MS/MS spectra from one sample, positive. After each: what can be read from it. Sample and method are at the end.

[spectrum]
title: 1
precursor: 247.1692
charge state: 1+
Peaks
67.0550:0.71 C5H7+
79.0550:0.74 C6H7+
81.0707:1.00 C6H9+
93.0706:0.95 C7H9+
95.0862:0.88 C7H11+
107.0861:0.83 C8H11+
109.1016:0.59 C8H13+
121.1017:0.92 C9H13+
135.1172:0.96 C10H15+
149.1329:0.54 C11H17+ (C5H6O2 lost)
-> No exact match. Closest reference: FA 18:3;O ([M+H-H2O]+ 277.2162), shifted by -30.0470 (-C2H6). That gives C16H23O2+. The formula is firmer than the structure. Retention time: 0.1 min.

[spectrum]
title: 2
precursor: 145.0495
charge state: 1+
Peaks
53.0394:0.09 C4H5+ (C2H4O4 lost)
57.0345:0.07 C3H5O+ (C3H4O3 lost)
71.0499:0.28 C4H7O+ (C2H2O3 lost)
81.0341:0.09 C5H5O+ (CH2O2 + H2O lost)
83.0135:0.20
85.0291:0.11 C4H5O2+ (C2H4O2 lost)
99.0447:1.00 C5H7O2+ (CH2O2 lost)
117.0704:0.07
127.0393:0.22 C6H7O3+ (H2O lost)
145.0501:0.16 C6H9O4+ (precursor)
-> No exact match. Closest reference: Monomethyl glutaric acid, COC(=O)CCCC(=O)O ([M+H-H2O]+ 129.0546), shifted by +15.9949 (+O). Ion formula C6H9O4+. The formula is firmer than the structure. Retention time: 0.0 min.

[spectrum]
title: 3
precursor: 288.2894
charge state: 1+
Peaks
57.0708:0.14 C4H9+
70.0660:0.08
88.0764:0.14
93.0705:0.06 C7H9+
95.0862:0.09 C7H11+
96.0897:0.05
105.0704:0.06
106.0868:0.11
133.1020:0.06
288.2914:1.00 C17H38NO2+ (precursor)
-> The ion is C17H38NO2+. Class: Fatty Acyls. (p = 0.98). Retention time: 0.1 min.

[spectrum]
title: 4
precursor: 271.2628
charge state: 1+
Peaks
55.0551:0.30 C4H7+
57.0707:0.69 C4H9+
67.0549:0.31 C5H7+
69.0707:0.43 C5H9+
71.0863:0.32 C5H11+
81.0706:0.48 C6H9+
93.0706:0.21 C7H9+
95.0862:0.38 C7H11+
109.1018:0.28 C8H13+
271.2649:1.00 C17H35O2+ (precursor)
-> Ion C17H35O2+, likely [M+H]+ of C17H34O2; structure open. Class: Fatty Acyls. (p = 0.99). Retention time: 0.1 min.

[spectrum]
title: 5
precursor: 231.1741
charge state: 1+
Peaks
79.0551:0.34 C6H7+
81.0705:0.37 C6H9+
91.0548:0.49 C7H7+
95.0862:0.39 C7H11+
105.0704:0.38 C8H9+
119.0860:0.40 C9H11+
129.0703:0.35 C10H9+
133.1018:0.38 C10H13+ (C6H10O lost)
213.1640:0.60 C16H21+ (H2O lost)
231.1750:1.00 C16H23O+ (precursor)
-> The ion is C16H23O+. (p = 1.00). Retention time: 0.1 min.

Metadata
Organism: Mus musculus
MS platform: Q Exactive Plus
Preparation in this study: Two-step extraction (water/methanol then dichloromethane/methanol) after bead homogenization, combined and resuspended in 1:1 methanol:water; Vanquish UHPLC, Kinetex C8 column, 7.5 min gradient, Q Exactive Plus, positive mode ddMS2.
This injection: method: C8 reverse phase, positive polarity, ddMS2, Q Exactive Plus; extract: methanol-water then dichloromethane-methanol; health: influenza; material: lung tissue; latitude and longitude as deposited: 35.19 N, 97.44 W; treatment: influenza A virus infection
Data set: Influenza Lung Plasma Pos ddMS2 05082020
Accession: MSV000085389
